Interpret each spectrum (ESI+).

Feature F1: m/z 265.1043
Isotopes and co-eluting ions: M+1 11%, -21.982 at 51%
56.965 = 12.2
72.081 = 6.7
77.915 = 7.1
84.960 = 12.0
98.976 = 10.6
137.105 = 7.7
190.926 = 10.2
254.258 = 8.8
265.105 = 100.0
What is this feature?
No annotation. RT = 252 s Energy setting: 60.

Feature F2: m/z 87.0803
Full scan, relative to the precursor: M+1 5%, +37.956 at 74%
53.002 = 7.3
57.070 = 5.5 C4H9+
59.049 = 3.8
67.054 = 2.7
69.033 = 2.3
69.070 = 100.0 C5H9+
87.080 = 28.6 precursor
What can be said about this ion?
Ion C5H11O+, likely [M+H]+ of C5H10O; structure open. Confidence 0.99. RT = 256 s Energy setting: 60.
Possible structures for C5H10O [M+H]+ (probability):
  Cyclopentanol, OC1CCCC1, p=25%
  2-Methyltetrahydrofuran, CC1CCCO1, p=5%
  Isoprenol, C=C(C)CCO, p=4%
  Tetrahydropyran, C1CCOCC1, p=3%
  none of these, p=63%

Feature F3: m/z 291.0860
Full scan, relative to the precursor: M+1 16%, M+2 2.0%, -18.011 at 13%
55.018 = 3.9 C3H3O+
65.038 = 8.4 C5H5+
67.018 = 2.4 C4H3O+
67.054 = 5.4 C5H7+
68.997 = 8.5 C3HO2+
69.033 = 3.4 C4H5O+
77.038 = 5.3 C6H5+
81.033 = 2.3
83.049 = 3.7 C5H7O+
91.054 = 13.0 C7H7+
93.033 = 3.8 C6H5O+
95.049 = 8.2 C6H7O+
105.034 = 4.4 C7H5O+
105.044 = 4.1
105.070 = 2.9 C8H9+
111.044 = 9.2 C6H7O2+
115.054 = 8.2 C9H7+
119.049 = 12.7 C8H7O+
123.044 = 95.7 C7H7O2+
127.039 = 3.0 C6H7O3+
137.023 = 2.6 C7H5O3+
139.039 = 100.0 C7H7O3+
143.049 = 5.4 C10H7O+
147.044 = 25.9 C9H7O2+
161.060 = 9.7 C10H9O2+
165.054 = 10.3 C9H9O3+
179.070 = 2.9 C10H11O3+
207.065 = 8.4
Identity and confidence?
epicatechin, C15H14O6, [M+H]+, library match (level 2). SMILES Oc1cc(O)c2c(c1)OC(c1ccc(O)c(O)c1)C(O)C2 Could also be 3`,4,4`,5,7-Pentahydroxyflavan (Oc1cc(O)c2c(c1)OC(c1ccc(O)c(O)c1)CC2O). Compound class: Phenylpropanoids and polyketides > Flavonoids. RT = 257 s Energy setting: 60.

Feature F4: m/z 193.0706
53.939 = 8.5
55.054 = 20.3 C4H7+
59.049 = 6.6
65.038 = 30.6 C5H5+
67.054 = 33.6 C5H7+
69.033 = 53.2 C4H5O+
77.039 = 6.9
79.054 = 12.4
83.049 = 100.0 C5H7O+
85.029 = 15.2 C4H5O2+
90.046 = 7.7
91.054 = 14.2
93.034 = 17.0 C6H5O+
95.049 = 88.6 C6H7O+
97.029 = 12.5 C5H5O2+
103.054 = 14.3
105.045 = 23.3
105.070 = 31.2
107.049 = 15.7
111.044 = 78.0 C6H7O2+
115.055 = 12.5
121.029 = 7.9 C7H5O2+
129.054 = 51.1 C6H9O3+
133.065 = 18.5
139.040 = 15.8 C7H7O3+
147.065 = 19.7 C6H11O4+
157.050 = 8.5
161.060 = 16.5
Best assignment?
Tentative: Quinic acid (C7H12O6, [M+H]+), O=C(O)C1(O)CC(O)C(O)C(O)C1, or a close isomer. (Organic oxygen compounds > Organooxygen compounds). RT = 259 s Energy setting: 60.

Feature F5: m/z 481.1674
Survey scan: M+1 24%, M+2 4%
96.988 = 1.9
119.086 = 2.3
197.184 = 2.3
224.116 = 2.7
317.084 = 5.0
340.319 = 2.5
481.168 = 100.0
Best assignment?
Unassigned. RT = 259 s Energy setting: 60.

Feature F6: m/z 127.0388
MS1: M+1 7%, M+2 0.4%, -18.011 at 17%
53.002 = 2.2
53.039 = 20.5 C4H5+
55.018 = 6.7
55.054 = 2.1 C4H7+
62.929 = 3.1
67.054 = 5.1
69.033 = 32.2 C4H5O+
71.049 = 4.9 C4H7O+
79.054 = 4.8
81.033 = 76.3 C5H5O+
81.070 = 12.7
85.028 = 3.1 C4H5O2+
85.065 = 8.7
97.028 = 8.7 C5H5O2+
99.003 = 2.6
99.044 = 7.2 C5H7O2+
109.028 = 100.0 C6H5O2+
109.065 = 2.9
113.019 = 6.4
127.039 = 61.1 precursor
What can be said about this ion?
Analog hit: 3,4-dihydroxyphenylglycol | OCC(O)c1ccc(O)c(O)c1 | [M+H-H2O]+ | delta -26.0157 | -C2H2. Ion formula C6H7O3+. Treat the relationship as a lead only. RT = 259 s Energy setting: 60.

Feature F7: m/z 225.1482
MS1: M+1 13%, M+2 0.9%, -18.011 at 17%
55.054 = 11.3 C4H7+
67.054 = 18.5 C5H7+
69.033 = 12.6 C4H5O+
71.049 = 63.1 C4H7O+
79.054 = 22.1 C6H7+
81.070 = 18.8 C6H9+
83.049 = 12.5 C5H7O+
85.029 = 11.2 C4H5O2+
91.054 = 26.9 C7H7+
93.070 = 12.1 C7H9+
95.049 = 16.3 C6H7O+
95.085 = 19.7 C7H11+
99.044 = 100.0 C5H7O2+
105.070 = 17.6 C8H9+
107.085 = 42.5 C8H11+
109.065 = 26.7 C7H9O+
109.101 = 12.2 C8H13+
119.086 = 11.9 C9H11+
121.101 = 23.2 C9H13+
123.080 = 26.2 C8H11O+
123.117 = 14.2 C9H15+
139.111 = 12.4 C9H15O+
149.096 = 25.0 C10H13O+
163.112 = 24.0 C11H15O+
167.107 = 20.4 C10H15O2+
183.138 = 26.8 C11H19O2+
207.138 = 12.2 C13H19O2+
225.149 = 16.3 precursor
What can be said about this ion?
Composition C13H21O3+; not identified further. Confidence 1.00. RT = 260 s Energy setting: 60.

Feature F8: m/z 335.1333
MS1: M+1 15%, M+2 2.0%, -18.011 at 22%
53.002 = 2.6
53.039 = 2.6
57.034 = 2.4
67.054 = 11.8 C5H7+
69.033 = 20.4 C4H5O+
71.049 = 83.8 C4H7O+
81.033 = 15.9 C5H5O+
85.028 = 16.3 C4H5O2+
85.065 = 24.2 C5H9O+
95.049 = 10.6 C6H7O+
97.028 = 12.3 C5H5O2+
99.044 = 4.2 C5H7O2+
103.076 = 2.8
109.028 = 5.5 C6H5O2+
113.060 = 16.4 C6H9O2+
127.039 = 6.9 C6H7O3+
127.075 = 45.9 C7H11O2+
131.070 = 10.1 C6H11O3+
145.086 = 100.0 C7H13O3+
146.090 = 2.5
155.070 = 4.8 C8H11O3+
Identity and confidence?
Composition C14H23O9+; not identified further. Confidence 0.94. RT = 261 s Energy setting: 60.

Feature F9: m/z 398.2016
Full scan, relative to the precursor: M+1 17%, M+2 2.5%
55.054 = 37.8 C4H7+
57.034 = 35.4 C3H5O+
69.034 = 93.2 C4H5O+
73.028 = 65.6 C3H5O2+
81.034 = 68.7 C5H5O+
83.049 = 51.3 C5H7O+
85.028 = 100.0 C4H5O2+
97.028 = 91.2 C5H5O2+
101.060 = 65.3 C5H9O2+
127.039 = 56.5 C6H7O3+
145.050 = 49.1 C6H9O4+
205.888 = 53.6
208.992 = 54.2 C5H5O9+
329.361 = 48.4
Identity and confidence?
Ion C16H32NO10+, likely [M+NH4]+ of C16H28O10; structure open. Confidence 0.96. RT = 261 s Energy setting: 60.

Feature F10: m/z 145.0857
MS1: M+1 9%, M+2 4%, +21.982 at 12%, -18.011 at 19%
53.039 = 8.2 C4H5+
55.018 = 18.5 C3H3O+
56.965 = 6.7
57.034 = 15.4 C3H5O+
61.028 = 5.8 C2H5O2+
67.054 = 7.4 C5H7+
69.033 = 45.8 C4H5O+
71.013 = 6.2 C3H3O2+
71.049 = 100.0 C4H7O+
72.937 = 9.0
81.034 = 16.8 C5H5O+
83.013 = 5.7 C4H3O2+
84.960 = 20.1
85.028 = 57.6 C4H5O2+
85.065 = 23.4 C5H9O+
90.948 = 8.2
97.029 = 21.9 C5H5O2+
99.044 = 65.0 C5H7O2+
113.000 = 5.2
113.060 = 8.3 C6H9O2+
113.964 = 7.9
116.972 = 4.9
121.966 = 7.2
127.039 = 20.0
127.075 = 8.9 C7H11O2+
130.982 = 9.1
131.902 = 5.5
131.974 = 6.9
What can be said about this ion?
Composition C7H13O3+; not identified further. Confidence 1.00. RT = 261 s Energy setting: 60.

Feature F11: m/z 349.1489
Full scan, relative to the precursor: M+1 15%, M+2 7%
53.039 = 3.7
67.054 = 10.2 C5H7+
68.069 = 3.8
69.034 = 7.9 C4H5O+
69.958 = 4.0
71.049 = 85.0 C4H7O+
81.034 = 14.4 C5H5O+
85.028 = 7.1 C4H5O2+
85.065 = 26.4 C5H9O+
95.049 = 7.5 C6H7O+
101.897 = 4.7
109.029 = 8.4 C6H5O2+
113.060 = 8.4 C6H9O2+
116.060 = 4.0
127.039 = 9.3 C6H7O3+
127.075 = 38.7 C7H11O2+
131.071 = 7.4 C6H11O3+
145.086 = 100.0 C7H13O3+
231.253 = 4.5
Identity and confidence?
Composition C15H25O9+; not identified further. Confidence 0.93. RT = 261 s Energy setting: 60.

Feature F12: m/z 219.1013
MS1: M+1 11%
57.034 = 26.9 C3H5O+
67.054 = 24.4 C5H7+
69.033 = 38.4 C4H5O+
79.054 = 35.5 C6H7+
81.070 = 70.8 C6H9+
85.028 = 45.2 C4H5O2+
91.054 = 100.0 C7H7+
93.070 = 52.5 C7H9+
105.045 = 24.2
105.070 = 35.2 C8H9+
107.085 = 31.9 C8H11+
111.080 = 31.5 C7H11O+
115.054 = 49.7 C9H7+
117.070 = 32.5 C9H9+
119.086 = 37.7 C9H11+
128.062 = 51.8 C10H8+•
129.070 = 60.0 C10H9+
131.049 = 29.0 C9H7O+
131.086 = 31.3 C10H11+
136.931 = 68.0
141.070 = 35.4 C11H9+
154.941 = 84.2
165.091 = 35.2 C10H13O2+
172.952 = 94.5
174.067 = 68.3 C11H10O2+•
189.091 = 49.1 C12H13O2+
201.091 = 27.0 C13H13O2+
219.101 = 38.1 precursor
Identity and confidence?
Composition C13H15O3+; not identified further. Confidence 0.97. RT = 262 s Energy setting: 60.

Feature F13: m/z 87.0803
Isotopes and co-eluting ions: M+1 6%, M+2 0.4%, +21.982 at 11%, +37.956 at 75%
53.002 = 5.7
55.054 = 3.8
57.070 = 6.0 C4H9+
59.049 = 3.6
69.034 = 2.6
69.070 = 100.0 C5H9+
87.080 = 30.2 precursor
Which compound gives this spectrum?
Ion C5H11O+, likely [M+H]+ of C5H10O; structure open. Confidence 0.99. RT = 266 s Energy setting: 60.
Possible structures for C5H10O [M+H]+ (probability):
  Cyclopentanol, OC1CCCC1, p=25%
  2-Methyltetrahydrofuran, CC1CCCO1, p=5%
  Isoprenol, C=C(C)CCO, p=4%
  Tetrahydropyran, C1CCOCC1, p=3%
  none of these, p=63%

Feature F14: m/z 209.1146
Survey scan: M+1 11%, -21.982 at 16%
55.054 = 15.2 C4H7+
55.935 = 17.1
56.965 = 9.2
65.039 = 15.5 C5H5+
78.046 = 9.3 C6H6+•
79.054 = 20.7 C6H7+
83.049 = 11.0 C5H7O+
84.960 = 27.3
89.039 = 12.0 C7H5+
90.948 = 9.0
91.054 = 35.1 C7H7+
93.070 = 20.7 C7H9+
95.049 = 27.7 C6H7O+
103.055 = 15.4 C8H7+
105.045 = 15.4
105.070 = 12.1 C8H9+
106.042 = 10.9
107.085 = 28.5 C8H11+
109.065 = 10.7 C7H9O+
121.065 = 11.5 C8H9O+
121.101 = 14.0 C9H13+
123.080 = 7.9 C8H11O+
135.081 = 17.0 C9H11O+
149.060 = 14.3
177.055 = 15.6
181.049 = 13.7
191.072 = 8.4
209.115 = 100.0 precursor
Which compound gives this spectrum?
Composition C10H18NaO3+; not identified further. Confidence 0.92. RT = 266 s Energy setting: 60.
Possible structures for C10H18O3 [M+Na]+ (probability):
  Epomediol, CC1(C)OC2(C)C(O)CC1CC2O, p=12%
  none of these, p=88%

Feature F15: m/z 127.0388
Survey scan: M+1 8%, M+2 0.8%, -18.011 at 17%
53.039 = 21.4 C4H5+
55.018 = 7.9 C3H3O+
55.055 = 2.6
55.935 = 2.4
62.929 = 3.4
67.054 = 3.5
69.033 = 30.9 C4H5O+
71.049 = 7.5 C4H7O+
79.054 = 5.7
81.033 = 89.0 C5H5O+
81.070 = 14.1
85.028 = 2.9
85.065 = 9.5
97.028 = 6.6 C5H5O2+
99.003 = 2.5
99.044 = 6.9 C5H7O2+
109.028 = 100.0 C6H5O2+
109.064 = 3.7
113.019 = 8.9
127.039 = 58.1 precursor
What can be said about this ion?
Composition C6H7O3+; not identified further. Class: Organooxygen compounds. Confidence 1.00. RT = 268 s Energy setting: 60.

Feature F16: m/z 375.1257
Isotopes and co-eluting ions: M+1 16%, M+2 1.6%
67.054 = 2.1
123.045 = 2.0
137.060 = 3.9
206.951 = 2.8
213.073 = 100.0 C8H14NaO5+
214.107 = 2.5
230.868 = 2.2
315.105 = 3.3
375.125 = 75.6 precursor
What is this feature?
Ion C14H24NaO10+, likely [M+Na]+ of C14H24O10; structure open. Confidence 0.97. RT = 268 s Energy setting: 60.

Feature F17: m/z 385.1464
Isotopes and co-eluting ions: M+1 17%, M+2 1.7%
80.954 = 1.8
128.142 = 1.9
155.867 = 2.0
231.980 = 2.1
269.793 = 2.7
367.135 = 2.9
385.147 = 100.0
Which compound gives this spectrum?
No annotation. RT = 268 s Energy setting: 60.

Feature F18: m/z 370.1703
67.054 = 3.1
69.033 = 5.4 C4H5O+
71.049 = 43.3 C4H7O+
81.033 = 4.9 C5H5O+
85.028 = 5.9 C4H5O2+
85.065 = 8.2 C5H9O+
97.028 = 5.6 C5H5O2+
109.028 = 2.4
113.060 = 5.9 C6H9O2+
127.039 = 2.4
127.075 = 16.2 C7H11O2+
131.070 = 9.4 C6H11O3+
145.049 = 2.2
145.086 = 100.0 C7H13O3+
191.092 = 2.8
What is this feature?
Ion C14H28NO10+, likely [M+NH4]+ of C14H24O10; structure open. Class: Fatty Acyls. Confidence 0.99. RT = 273 s Energy setting: 60.

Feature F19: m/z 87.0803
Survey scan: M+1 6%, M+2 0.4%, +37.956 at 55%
53.002 = 6.9
57.070 = 4.5 C4H9+
59.049 = 4.2 C3H7O+
67.054 = 3.4
69.070 = 100.0 C5H9+
87.080 = 28.3 precursor
Which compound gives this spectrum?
Ion C5H11O+, likely [M+H]+ of C5H10O; structure open. Confidence 0.99. RT = 274 s Energy setting: 60.
Possible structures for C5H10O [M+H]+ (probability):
  Cyclopentanol, OC1CCCC1, p=25%
  2-Methyltetrahydrofuran, CC1CCCO1, p=5%
  Isoprenol, C=C(C)CCO, p=4%
  Tetrahydropyran, C1CCOCC1, p=3%
  none of these, p=63%

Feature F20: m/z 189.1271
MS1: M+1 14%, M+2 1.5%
55.054 = 11.8 C4H7+
56.965 = 8.2
69.034 = 8.3 C4H5O+
71.049 = 9.1 C4H7O+
79.054 = 12.9 C6H7+
83.049 = 10.5 C5H7O+
84.960 = 43.1
85.028 = 8.7
91.054 = 22.3 C7H7+
93.070 = 9.0 C7H9+
95.049 = 8.1 C6H7O+
105.044 = 9.8
105.070 = 15.6 C8H9+
111.044 = 7.8
115.054 = 7.9 C9H7+
119.086 = 22.2 C9H11+
120.965 = 13.9
128.062 = 9.5 C10H8+•
129.070 = 9.8 C10H9+
131.086 = 11.8 C10H11+
141.070 = 53.9 C11H9+
145.101 = 9.2 C11H13+
147.117 = 11.8 C11H15+
155.086 = 11.7 C12H11+
156.093 = 83.3 C12H12+•
159.117 = 19.1 C12H15+
171.117 = 71.6 C13H15+
189.128 = 100.0 precursor
Identity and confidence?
Composition C13H17O+; not identified further. Confidence 0.98. RT = 275 s Energy setting: 60.

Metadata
Species: Quercus ilex
Acquired on: Thermo Q Exactive Orbitrap
This injection: method: positive mode; time: day 12; material: leaf; treatment: combined stress (P. cinnamomi inoculation plus drought); chromatography: Reversed phase; ACQUITY UPLC BEH C18 (100 x 2.1mm,1.7um)
Dataset: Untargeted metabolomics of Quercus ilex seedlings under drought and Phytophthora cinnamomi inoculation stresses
